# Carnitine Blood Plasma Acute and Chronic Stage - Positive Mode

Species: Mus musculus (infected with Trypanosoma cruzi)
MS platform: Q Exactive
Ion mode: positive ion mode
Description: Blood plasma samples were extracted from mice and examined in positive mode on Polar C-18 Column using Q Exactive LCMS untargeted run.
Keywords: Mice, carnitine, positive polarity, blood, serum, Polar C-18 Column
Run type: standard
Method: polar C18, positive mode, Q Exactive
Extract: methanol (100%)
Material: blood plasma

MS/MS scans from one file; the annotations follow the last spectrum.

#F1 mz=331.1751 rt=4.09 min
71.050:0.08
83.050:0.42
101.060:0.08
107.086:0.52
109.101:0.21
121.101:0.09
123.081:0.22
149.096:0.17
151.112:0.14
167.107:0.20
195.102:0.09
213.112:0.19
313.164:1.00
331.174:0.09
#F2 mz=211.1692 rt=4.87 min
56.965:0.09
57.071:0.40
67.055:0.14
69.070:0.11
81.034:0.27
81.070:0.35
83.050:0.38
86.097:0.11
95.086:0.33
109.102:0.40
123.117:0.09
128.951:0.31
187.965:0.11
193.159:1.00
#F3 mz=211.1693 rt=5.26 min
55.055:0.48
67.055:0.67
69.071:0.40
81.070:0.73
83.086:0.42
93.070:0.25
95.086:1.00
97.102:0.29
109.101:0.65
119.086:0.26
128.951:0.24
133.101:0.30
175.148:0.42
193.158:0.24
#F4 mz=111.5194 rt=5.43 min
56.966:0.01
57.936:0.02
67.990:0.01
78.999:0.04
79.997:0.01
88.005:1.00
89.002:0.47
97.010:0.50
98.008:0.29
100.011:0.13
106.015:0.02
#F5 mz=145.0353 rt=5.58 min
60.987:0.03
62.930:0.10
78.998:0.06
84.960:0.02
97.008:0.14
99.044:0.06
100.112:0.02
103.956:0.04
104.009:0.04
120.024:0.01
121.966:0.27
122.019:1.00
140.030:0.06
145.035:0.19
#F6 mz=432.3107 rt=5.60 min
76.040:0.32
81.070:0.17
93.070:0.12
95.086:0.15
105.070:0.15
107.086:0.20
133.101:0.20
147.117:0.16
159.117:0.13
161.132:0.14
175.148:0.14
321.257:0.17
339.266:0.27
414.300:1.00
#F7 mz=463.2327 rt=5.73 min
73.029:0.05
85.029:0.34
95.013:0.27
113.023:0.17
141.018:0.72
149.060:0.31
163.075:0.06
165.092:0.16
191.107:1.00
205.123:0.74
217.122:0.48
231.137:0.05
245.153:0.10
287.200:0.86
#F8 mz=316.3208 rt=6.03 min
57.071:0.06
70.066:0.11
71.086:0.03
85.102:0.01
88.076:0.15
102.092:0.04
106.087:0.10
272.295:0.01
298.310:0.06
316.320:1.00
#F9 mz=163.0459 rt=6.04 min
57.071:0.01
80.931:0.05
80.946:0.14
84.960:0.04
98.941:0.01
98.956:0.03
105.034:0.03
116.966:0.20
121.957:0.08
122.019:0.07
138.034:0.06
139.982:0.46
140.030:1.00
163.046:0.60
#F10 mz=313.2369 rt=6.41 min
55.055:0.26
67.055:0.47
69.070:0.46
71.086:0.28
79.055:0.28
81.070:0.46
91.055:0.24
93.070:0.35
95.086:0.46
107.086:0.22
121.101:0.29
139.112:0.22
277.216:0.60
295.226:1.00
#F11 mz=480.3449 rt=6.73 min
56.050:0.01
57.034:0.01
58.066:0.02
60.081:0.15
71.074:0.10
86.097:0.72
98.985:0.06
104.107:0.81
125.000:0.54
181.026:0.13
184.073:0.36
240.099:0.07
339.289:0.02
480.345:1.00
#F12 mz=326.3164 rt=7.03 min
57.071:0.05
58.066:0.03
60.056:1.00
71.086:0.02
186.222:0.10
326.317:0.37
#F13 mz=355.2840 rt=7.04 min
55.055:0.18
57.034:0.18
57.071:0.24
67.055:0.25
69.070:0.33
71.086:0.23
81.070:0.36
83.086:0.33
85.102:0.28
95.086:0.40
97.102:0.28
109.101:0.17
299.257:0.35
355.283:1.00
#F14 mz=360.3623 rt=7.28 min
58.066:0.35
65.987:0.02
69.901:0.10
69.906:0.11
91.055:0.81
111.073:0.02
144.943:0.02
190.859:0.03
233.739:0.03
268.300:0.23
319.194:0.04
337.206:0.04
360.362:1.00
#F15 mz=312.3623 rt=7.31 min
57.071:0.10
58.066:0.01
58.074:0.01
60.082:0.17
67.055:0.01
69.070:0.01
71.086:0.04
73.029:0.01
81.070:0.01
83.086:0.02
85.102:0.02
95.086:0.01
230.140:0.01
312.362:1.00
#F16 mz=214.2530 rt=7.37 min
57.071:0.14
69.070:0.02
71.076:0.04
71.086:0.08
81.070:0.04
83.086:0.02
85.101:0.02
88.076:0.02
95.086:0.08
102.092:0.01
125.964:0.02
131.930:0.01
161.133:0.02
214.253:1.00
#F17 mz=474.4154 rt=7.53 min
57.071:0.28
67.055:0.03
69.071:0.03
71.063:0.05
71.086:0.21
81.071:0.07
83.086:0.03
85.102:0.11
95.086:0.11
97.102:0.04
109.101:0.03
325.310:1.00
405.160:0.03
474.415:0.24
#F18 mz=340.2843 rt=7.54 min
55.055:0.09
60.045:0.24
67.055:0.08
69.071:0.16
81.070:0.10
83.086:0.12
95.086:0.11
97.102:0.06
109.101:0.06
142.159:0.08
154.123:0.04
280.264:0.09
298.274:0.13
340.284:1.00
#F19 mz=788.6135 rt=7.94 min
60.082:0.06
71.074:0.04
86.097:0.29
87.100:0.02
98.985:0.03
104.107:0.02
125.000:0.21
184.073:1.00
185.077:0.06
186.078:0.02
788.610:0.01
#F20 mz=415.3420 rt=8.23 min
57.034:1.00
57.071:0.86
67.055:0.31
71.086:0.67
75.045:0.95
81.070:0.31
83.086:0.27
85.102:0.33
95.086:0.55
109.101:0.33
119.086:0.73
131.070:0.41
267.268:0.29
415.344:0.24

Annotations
F1 (331.1751): The ion is C16H27O7+.
Peak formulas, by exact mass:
- 71.050: C4H7O+
- 83.050: C5H7O+
- 101.060: C5H9O2+
- 107.086: C8H11+
- 109.101: C8H13+
- 121.101: C9H13+
- 123.081: C8H11O+
- 149.096: C10H13O+
- 151.112: C10H15O+
- 167.107: C10H15O2+
- 195.102: C11H15O3+
- 213.112: C11H17O4+
- 313.164: C16H25O6+
- 331.174: C16H27O7+ (precursor)
F2 (211.1692): Formula only (level 4): ion C13H23O2+; adduct uncertain.
Peak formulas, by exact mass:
- 57.071: C4H9+
- 67.055: C5H7+
- 69.070: C5H9+
- 81.034: C5H5O+
- 81.070: C6H9+
- 83.050: C5H7O+
- 95.086: C7H11+
- 109.102: C8H13+
- 123.117: C9H15+
- 193.159: C13H21O+
F3 (211.1693): The ion is C13H23O2+.
Peak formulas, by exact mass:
- 55.055: C4H7+
- 67.055: C5H7+
- 69.071: C5H9+
- 81.070: C6H9+
- 83.086: C6H11+
- 93.070: C7H9+
- 95.086: C7H11+
- 97.102: C7H13+
- 109.101: C8H13+
- 133.101: C10H13+
- 175.148: C13H19+
F4 (111.5194): Unassigned.
F5 (145.0353): Unassigned.
F6 (432.3107): [M+H-H2O]+ of Glycoursodeoxycholic acid (C26H43NO5); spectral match. CC(CCC(=O)NCC(=O)O)C1CCC2C3C(O)CC4CC(O)CCC4(C)C3CCC12C. (Lipids and lipid-like molecules > Steroids and steroid derivatives).
Peak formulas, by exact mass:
- 76.040: C2H6NO2+
- 81.070: C6H9+
- 93.070: C7H9+
- 95.086: C7H11+
- 105.070: C8H9+
- 107.086: C8H11+
- 133.101: C10H13+
- 147.117: C11H15+
- 159.117: C12H15+
- 175.148: C13H19+
- 321.257: C24H33+
F7 (463.2327): The ion is C25H35O8+. Confidence 0.98.
Peak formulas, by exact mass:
- 73.029: C3H5O2+
- 85.029: C4H5O2+
- 95.013: C5H3O2+
- 113.023: C5H5O3+
- 141.018: C6H5O4+
- 149.060: C9H9O2+
- 163.075: C10H11O2+
- 165.092: C10H13O2+
- 191.107: C12H15O2+
- 205.123: C13H17O2+
- 217.122: C14H17O2+
- 245.153: C16H21O2+
- 287.200: C19H27O2+
F8 (316.3208): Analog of Lauryldiethanolamine (CCCCCCCCCCCCN(CCO)CCO); mass difference +42.0470, +C3H6. Formula C19H41NO2, [M+H]+. Likely change: C3H6 more (longer chain).
Peak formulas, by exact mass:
- 57.071: C4H9+
- 70.066: C4H8N+
- 71.086: C5H11+
- 85.102: C6H13+
- 88.076: C4H10NO+
- 102.092: C5H12NO+
- 106.087: C4H12NO2+
- 272.295: C17H38NO+
- 298.310: C19H40NO+
- 316.320: C19H42NO2+ (precursor)
F9 (163.0459): Unassigned.
F10 (313.2369): The ion is C18H33O4+.
Peak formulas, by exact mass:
- 55.055: C4H7+
- 67.055: C5H7+
- 69.070: C5H9+
- 71.086: C5H11+
- 79.055: C6H7+
- 81.070: C6H9+
- 91.055: C7H7+
- 93.070: C7H9+
- 95.086: C7H11+
- 107.086: C8H11+
- 121.101: C9H13+
- 139.112: C9H15O+
- 295.226: C18H31O3+
Candidates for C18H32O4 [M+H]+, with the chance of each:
- CCCCCC(=O)CCCC(=O)CCCCCCCC(=O)O (in silico): 8%
- other: 92%
F11 (480.3449): The ion is C24H51NO6P+. Class: Glycerophospholipids. Confidence 1.00.
Peak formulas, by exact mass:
- 60.081: C3H10N+
- 86.097: C5H12N+
- 98.985: H4O4P+
- 104.107: C5H14NO+
- 125.000: C2H6O4P+
- 181.026: C5H10O5P+
- 184.073: C5H15NO4P+
- 480.345: C24H51NO6P+ (precursor)
F12 (326.3164): Ion C19H40N3O+, likely [M+H]+ of C19H39N3O; structure open. Class: Organonitrogen compounds.
Peak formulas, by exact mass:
- 57.071: C4H9+
- 186.222: C12H28N+
- 326.317: C19H40N3O+ (precursor)
Candidates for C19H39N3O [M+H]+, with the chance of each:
- N-(diaminomethylidene)octadecanamide, CCCCCCCCCCCCCCCCCC(=O)N=C(N)N: 19%
- other: 81%
F13 (355.2840): The ion is C21H39O4+.
Peak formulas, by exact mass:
- 55.055: C4H7+
- 57.034: C3H5O+
- 57.071: C4H9+
- 67.055: C5H7+
- 69.070: C5H9+
- 71.086: C5H11+
- 81.070: C6H9+
- 83.086: C6H11+
- 85.102: C6H13+
- 95.086: C7H11+
- 97.102: C7H13+
- 109.101: C8H13+
- 355.283: C21H39O4+ (precursor)
F14 (360.3623): Cetalkonium, CCCCCCCCCCCCCCCC[N+](C)(C)Cc1ccccc1 or a close isomer (C25H46N, [M]+). Class: Benzene and substituted derivatives.
Peak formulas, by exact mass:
- 58.066: C3H8N+
- 91.055: C7H7+
- 268.300: C18H38N+
- 360.362: C25H46N+ (precursor)
Candidates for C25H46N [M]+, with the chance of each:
- Cetalkonium, CCCCCCCCCCCCCCCC[N+](C)(C)Cc1ccccc1: 95%
- other: 5%
F15 (312.3623): The ion is C21H46N+.
Peak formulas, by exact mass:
- 57.071: C4H9+
- 60.082: C3H10N+
- 69.070: C5H9+
- 71.086: C5H11+
- 83.086: C6H11+
- 85.102: C6H13+
- 312.362: C21H46N+ (precursor)
Candidates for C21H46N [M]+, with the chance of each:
- trimethyl(octadecyl)azanium, CCCCCCCCCCCCCCCCCC[N+](C)(C)C: 33%
- other: 67%
F16 (214.2530): The ion is C14H32N+.
Peak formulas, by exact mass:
- 57.071: C4H9+
- 69.070: C5H9+
- 71.086: C5H11+
- 83.086: C6H11+
- 85.101: C6H13+
- 214.253: C14H32N+ (precursor)
F17 (474.4154): Ion formula probably C27H56NO5+. Another ion of the same compound would help confirm this.
Peak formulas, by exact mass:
- 57.071: C4H9+
- 71.086: C5H11+
- 81.071: C6H9+
- 85.102: C6H13+
- 95.086: C7H11+
- 325.310: C21H41O2+
- 474.415: C27H56NO5+ (precursor)
F18 (340.2843): Ion C20H38NO3+, likely [M+H]+ of C20H37NO3; structure open. Class: Fatty Acyls.
Peak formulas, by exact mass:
- 55.055: C4H7+
- 60.045: C2H6NO+
- 67.055: C5H7+
- 69.071: C5H9+
- 81.070: C6H9+
- 83.086: C6H11+
- 95.086: C7H11+
- 97.102: C7H13+
- 109.101: C8H13+
- 142.159: C9H20N+
- 154.123: C9H16NO+
- 280.264: C18H34NO+
- 298.274: C18H36NO2+
- 340.284: C20H38NO3+ (precursor)
F19 (788.6135): PC 36:1, C44H86NO8P, [M+H]+; phosphatidylcholine by its class-specific fragments.
Peak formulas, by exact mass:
- 60.082: C3H10N+
- 86.097: C5H12N+
- 125.000: C2H6O4P+
- 184.073: C5H15NO4P+
- 788.610: C44H87NO8P+ (precursor)
F20 (415.3420): The ion is C24H47O5+. Class: Glycerolipids. Confidence 0.99.
Peak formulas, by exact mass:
- 57.034: C3H5O+
- 57.071: C4H9+
- 67.055: C5H7+
- 71.086: C5H11+
- 75.045: C3H7O2+
- 81.070: C6H9+
- 83.086: C6H11+
- 85.102: C6H13+
- 95.086: C7H11+
- 109.101: C8H13+
- 119.086: C9H11+
- 131.070: C6H11O3+
- 415.344: C24H47O5+ (precursor)
